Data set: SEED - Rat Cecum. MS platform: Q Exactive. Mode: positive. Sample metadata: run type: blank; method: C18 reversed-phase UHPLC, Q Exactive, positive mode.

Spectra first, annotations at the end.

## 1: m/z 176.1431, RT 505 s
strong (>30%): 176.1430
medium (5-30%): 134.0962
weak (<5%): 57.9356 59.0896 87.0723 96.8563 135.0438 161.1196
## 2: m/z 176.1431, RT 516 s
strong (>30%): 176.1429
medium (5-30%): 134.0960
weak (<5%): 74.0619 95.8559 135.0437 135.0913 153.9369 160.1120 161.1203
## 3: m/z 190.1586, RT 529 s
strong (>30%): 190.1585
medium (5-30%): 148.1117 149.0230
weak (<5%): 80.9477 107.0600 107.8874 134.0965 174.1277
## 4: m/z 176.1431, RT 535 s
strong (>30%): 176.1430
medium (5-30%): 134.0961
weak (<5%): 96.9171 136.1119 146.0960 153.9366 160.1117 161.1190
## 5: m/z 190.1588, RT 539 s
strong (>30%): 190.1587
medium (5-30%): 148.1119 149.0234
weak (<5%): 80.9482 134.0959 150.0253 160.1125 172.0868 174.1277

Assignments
1 (176.1431): Composition C12H18N+; not identified further. (p = 0.99).
Assigned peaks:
134.0962 = C9H12N+
176.1430 = precursor
2 (176.1431): Composition C12H18N+; not identified further.
Assigned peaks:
134.0960 = C9H12N+
160.1120 = C11H14N+
176.1429 = precursor
3 (190.1586): Composition C13H20N+; not identified further. (p = 1.00).
Assigned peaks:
134.0965 = C9H12N+
148.1117 = C10H14N+
174.1277 = C12H16N+
190.1585 = precursor
4 (176.1431): Composition C12H18N+; not identified further.
Assigned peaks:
134.0961 = C9H12N+
136.1119 = C9H14N+
146.0960 = C10H12N+
160.1117 = C11H14N+
176.1430 = precursor
5 (190.1588): Composition C13H20N+; not identified further. (p = 1.00).
Assigned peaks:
134.0959 = C9H12N+
148.1119 = C10H14N+
160.1125 = C11H14N+
174.1277 = C12H16N+
190.1587 = precursor
